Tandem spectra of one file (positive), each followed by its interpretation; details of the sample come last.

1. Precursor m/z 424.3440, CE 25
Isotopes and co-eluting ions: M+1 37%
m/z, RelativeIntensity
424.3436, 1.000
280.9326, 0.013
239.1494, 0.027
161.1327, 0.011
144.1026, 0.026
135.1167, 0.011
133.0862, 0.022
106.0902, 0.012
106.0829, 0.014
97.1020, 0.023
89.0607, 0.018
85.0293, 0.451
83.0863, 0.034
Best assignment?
Ion formula C25H46NO4+; adduct and structure open. Class: Fatty Acyls. Confidence 1.00. It comes off at 1.8 min.

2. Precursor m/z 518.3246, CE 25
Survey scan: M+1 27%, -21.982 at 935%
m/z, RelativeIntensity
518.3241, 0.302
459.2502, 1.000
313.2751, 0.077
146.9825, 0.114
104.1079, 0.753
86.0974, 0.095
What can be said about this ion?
Lipid LPC 16:0 (C24H50NO7P, [M+Na]+), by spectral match. Belongs to lysophosphatidylcholine. It comes off at 2.0 min.

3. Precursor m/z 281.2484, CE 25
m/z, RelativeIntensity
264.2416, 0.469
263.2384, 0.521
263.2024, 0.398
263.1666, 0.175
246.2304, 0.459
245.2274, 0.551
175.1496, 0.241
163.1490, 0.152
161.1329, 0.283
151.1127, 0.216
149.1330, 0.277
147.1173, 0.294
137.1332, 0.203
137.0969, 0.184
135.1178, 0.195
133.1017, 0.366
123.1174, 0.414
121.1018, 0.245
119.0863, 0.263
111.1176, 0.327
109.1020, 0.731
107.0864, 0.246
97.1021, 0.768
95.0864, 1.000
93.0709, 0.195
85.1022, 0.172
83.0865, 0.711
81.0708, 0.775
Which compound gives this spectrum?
Fragments: 109.1020 C8H13+, 97.1021 C7H13+, 95.0864 C7H11+, 81.0708 C6H9+. Ion formula C18H33O2+; adduct and structure open. Class: Fatty Acyls. Confidence 1.00. It comes off at 1.8 min.

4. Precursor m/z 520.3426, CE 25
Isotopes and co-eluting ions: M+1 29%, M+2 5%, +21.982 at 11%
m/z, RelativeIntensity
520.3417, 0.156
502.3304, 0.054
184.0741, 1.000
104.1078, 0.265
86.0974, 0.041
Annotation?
Assigned ions: 184.0741 C5H15NO4P+, 104.1078 C5H14NO+, 86.0974 C5H12N+. LPC 18:2, C26H50NO7P, [M+H]+; lysophosphatidylcholine by its class-specific fragments. It comes off at 1.9 min.

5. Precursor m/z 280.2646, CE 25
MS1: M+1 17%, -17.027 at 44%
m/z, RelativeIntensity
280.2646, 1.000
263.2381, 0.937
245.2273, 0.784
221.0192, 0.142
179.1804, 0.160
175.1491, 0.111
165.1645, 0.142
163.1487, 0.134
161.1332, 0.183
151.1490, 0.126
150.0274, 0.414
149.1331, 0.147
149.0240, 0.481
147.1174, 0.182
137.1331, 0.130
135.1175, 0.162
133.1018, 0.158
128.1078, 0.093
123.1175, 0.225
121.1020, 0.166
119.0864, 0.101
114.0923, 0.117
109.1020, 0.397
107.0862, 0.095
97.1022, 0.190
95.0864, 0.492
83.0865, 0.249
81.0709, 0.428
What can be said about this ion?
Ion formula C18H34NO+; adduct and structure open. Confidence 1.00. It comes off at 1.8 min.

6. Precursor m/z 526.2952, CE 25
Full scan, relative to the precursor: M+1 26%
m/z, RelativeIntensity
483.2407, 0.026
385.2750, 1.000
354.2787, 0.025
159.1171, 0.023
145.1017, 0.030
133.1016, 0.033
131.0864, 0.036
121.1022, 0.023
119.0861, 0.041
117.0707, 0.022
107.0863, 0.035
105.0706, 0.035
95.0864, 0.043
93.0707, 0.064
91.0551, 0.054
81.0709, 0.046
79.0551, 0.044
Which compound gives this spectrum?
Fragments: 119.0861 C9H11+, 95.0864 C7H11+, 93.0707 C7H9+, 91.0551 C7H7+, 81.0709 C6H9+, 79.0551 C6H7+. LPE 22:6, C27H44NO7P, [M+H]+; lysophosphatidylethanolamine by its class-specific fragments. It comes off at 1.8 min.

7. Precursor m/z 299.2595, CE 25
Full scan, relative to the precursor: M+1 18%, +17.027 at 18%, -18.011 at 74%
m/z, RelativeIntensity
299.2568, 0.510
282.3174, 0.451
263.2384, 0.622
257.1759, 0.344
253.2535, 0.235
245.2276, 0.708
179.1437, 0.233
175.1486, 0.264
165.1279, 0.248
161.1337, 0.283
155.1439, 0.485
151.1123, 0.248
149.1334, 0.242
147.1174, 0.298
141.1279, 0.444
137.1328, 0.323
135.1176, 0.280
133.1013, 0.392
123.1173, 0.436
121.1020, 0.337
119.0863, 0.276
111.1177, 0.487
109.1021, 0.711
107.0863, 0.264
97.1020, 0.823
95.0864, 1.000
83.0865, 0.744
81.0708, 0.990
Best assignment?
Fragment formulas: 245.2276 C18H29+, 109.1021 C8H13+, 97.1020 C7H13+, 95.0864 C7H11+, 83.0865 C6H11+, 81.0708 C6H9+. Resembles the [M+H]+ spectrum of FA 18:2 (m/z 281.2475); the precursor differs by +H2O. Ion formula C18H35O3+. Likely change: water added: a hydrated form, or a less dehydrated ion of the same compound. Treat the relationship as a lead only. It comes off at 2.0 min.

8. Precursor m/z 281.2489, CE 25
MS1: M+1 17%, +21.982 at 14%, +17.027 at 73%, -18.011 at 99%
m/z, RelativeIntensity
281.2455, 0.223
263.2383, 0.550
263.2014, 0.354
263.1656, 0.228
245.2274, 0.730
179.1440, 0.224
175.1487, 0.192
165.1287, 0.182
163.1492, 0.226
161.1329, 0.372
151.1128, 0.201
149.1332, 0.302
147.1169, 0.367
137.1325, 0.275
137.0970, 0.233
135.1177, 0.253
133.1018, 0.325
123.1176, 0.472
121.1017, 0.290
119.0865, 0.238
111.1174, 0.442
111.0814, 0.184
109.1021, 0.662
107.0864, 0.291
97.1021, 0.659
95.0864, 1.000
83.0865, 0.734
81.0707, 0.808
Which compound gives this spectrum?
Ion formula C18H33O2+; adduct and structure open. Confidence 1.00. It comes off at 2.0 min.

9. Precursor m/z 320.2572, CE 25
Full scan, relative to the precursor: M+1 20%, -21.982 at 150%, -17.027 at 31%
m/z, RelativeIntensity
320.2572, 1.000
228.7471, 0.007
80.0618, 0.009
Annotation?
Ion formula C18H35NNaO2+; adduct and structure open. This ion alone may not settle the call. Confidence 0.98. It comes off at 1.8 min.

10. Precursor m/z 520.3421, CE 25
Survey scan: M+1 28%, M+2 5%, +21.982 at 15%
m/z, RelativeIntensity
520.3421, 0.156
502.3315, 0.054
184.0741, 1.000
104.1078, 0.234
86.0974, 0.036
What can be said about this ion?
[M+H]+ of LPC 18:2, C26H50NO7P (rule-based lipid annotation). It comes off at 1.8 min.

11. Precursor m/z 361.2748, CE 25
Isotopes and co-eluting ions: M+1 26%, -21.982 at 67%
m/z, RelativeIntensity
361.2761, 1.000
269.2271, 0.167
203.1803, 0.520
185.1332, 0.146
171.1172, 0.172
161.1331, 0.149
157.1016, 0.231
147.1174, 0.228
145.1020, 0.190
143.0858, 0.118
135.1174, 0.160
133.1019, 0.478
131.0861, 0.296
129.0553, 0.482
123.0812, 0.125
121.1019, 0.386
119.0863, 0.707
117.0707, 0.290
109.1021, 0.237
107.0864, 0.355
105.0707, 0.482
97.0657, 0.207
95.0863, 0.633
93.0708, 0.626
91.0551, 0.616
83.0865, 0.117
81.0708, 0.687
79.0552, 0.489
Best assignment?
Fragments: 203.1803 C15H23+, 119.0863 C9H11+, 95.0863 C7H11+, 93.0708 C7H9+, 91.0551 C7H7+, 81.0708 C6H9+. Ion formula C23H37O3+; adduct and structure open. Confidence 1.00. It comes off at 1.8 min.

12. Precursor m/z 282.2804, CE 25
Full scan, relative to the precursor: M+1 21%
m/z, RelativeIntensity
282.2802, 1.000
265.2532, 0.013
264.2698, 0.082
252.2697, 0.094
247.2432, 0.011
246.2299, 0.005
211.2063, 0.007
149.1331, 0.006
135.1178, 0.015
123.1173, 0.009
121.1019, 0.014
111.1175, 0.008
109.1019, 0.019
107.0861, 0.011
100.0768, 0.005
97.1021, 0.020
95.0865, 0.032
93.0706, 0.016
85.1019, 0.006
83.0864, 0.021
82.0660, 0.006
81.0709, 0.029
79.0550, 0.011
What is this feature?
Peaks explained: 264.2698 C18H34N+, 252.2697 C17H34N+. Ion formula C18H36NO+; adduct and structure open. Confidence 1.00. It comes off at 2.0 min.

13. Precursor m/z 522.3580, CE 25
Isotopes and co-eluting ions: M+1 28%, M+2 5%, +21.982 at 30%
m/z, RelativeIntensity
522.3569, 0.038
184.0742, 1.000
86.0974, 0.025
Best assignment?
Ion formula C26H53NO7P+; adduct and structure open. Confidence 1.00. It comes off at 2.0 min.

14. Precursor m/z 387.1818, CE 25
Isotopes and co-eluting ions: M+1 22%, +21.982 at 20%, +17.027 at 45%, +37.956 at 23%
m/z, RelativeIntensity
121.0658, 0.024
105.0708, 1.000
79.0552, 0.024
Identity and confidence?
Ion formula C22H27O6+; adduct and structure open. Confidence 0.99. It comes off at 1.9 min.

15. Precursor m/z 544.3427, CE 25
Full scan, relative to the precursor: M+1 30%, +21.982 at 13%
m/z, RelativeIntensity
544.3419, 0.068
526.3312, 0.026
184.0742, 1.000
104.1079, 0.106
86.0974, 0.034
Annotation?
Lipid: LPC 20:4 (C28H50NO7P, [M+H]+). The chain is known only by its carbons and double bonds. It comes off at 1.9 min.

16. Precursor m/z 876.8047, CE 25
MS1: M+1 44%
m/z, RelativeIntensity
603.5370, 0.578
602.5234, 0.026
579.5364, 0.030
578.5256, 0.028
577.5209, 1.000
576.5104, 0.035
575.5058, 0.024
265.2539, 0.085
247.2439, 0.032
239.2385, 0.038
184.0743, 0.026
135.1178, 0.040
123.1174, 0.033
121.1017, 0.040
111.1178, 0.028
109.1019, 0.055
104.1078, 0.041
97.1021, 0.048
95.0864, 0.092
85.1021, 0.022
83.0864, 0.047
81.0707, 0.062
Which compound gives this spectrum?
triacylglycerol; TG 52:2; C55H102O6; [M+NH4]+. It comes off at 1.8 min.

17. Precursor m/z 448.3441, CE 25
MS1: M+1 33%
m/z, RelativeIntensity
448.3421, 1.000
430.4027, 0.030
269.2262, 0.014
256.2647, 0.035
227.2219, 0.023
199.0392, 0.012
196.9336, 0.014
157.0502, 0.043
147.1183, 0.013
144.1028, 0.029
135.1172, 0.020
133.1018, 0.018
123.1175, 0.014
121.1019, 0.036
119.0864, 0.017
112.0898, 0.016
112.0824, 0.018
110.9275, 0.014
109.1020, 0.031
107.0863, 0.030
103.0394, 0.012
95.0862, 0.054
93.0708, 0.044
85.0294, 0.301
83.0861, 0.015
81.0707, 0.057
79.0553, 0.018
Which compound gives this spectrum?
Tentative: CAR 20:4 (C27H45NO4, [M+H]+). It comes off at 1.8 min.

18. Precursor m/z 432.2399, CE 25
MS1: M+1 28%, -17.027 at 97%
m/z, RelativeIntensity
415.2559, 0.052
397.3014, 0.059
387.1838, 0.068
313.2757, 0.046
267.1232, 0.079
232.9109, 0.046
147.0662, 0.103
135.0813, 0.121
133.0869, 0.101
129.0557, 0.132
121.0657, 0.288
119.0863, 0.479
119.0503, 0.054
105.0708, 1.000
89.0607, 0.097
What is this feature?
Fragment formulas: 147.0662 C6H11O4+, 135.0813 C9H11O+, 129.0557 C6H9O3+, 121.0657 C8H9O+, 119.0863 C9H11+, 105.0708 C8H9+. Ion formula C24H34NO6+; adduct and structure open. Confidence 0.95. It comes off at 1.9 min.

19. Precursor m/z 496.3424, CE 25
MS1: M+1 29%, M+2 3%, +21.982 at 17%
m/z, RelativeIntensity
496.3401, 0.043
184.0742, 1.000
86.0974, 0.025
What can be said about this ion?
Ion formula C24H51NO7P+; adduct and structure open. Class: Glycerophospholipids. Confidence 0.99. It comes off at 1.9 min.

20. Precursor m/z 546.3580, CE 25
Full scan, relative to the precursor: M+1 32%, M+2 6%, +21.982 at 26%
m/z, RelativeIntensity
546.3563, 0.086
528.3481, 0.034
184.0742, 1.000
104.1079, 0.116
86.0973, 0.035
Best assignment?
Level 3: LPC 20:3 | C28H52NO7P | [M+H]+. It comes off at 1.9 min.

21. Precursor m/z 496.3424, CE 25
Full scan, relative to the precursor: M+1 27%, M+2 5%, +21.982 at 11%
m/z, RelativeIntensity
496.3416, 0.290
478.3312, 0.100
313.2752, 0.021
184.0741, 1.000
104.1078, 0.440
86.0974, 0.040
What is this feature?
Level 3: LPC 16:0 | C24H50NO7P | [M+H]+. It comes off at 2.0 min.

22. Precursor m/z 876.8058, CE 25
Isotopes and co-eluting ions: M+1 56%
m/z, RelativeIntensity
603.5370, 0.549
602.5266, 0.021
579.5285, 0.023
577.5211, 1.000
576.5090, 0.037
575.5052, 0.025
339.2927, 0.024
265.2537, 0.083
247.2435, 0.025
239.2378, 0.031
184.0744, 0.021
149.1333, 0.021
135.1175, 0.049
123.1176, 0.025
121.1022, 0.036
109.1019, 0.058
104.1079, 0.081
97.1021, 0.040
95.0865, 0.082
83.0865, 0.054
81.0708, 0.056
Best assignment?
[M+NH4]+ of TG 52:2, C55H102O6 (rule-based lipid annotation). It comes off at 2.0 min.

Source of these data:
Mass spectrometer: Thermo Q Exactive Plus Orbitrap
Study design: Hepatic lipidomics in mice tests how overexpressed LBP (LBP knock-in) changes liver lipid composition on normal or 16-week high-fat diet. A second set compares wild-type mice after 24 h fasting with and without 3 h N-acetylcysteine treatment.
Method: positive mode, reversed phase C18
Run type: pooled QC
This injection: chromatography: Reversed phase; ACQUITY UPLC CSH C18 (100 x 2.1mm,1.7um); material: Liver
Title: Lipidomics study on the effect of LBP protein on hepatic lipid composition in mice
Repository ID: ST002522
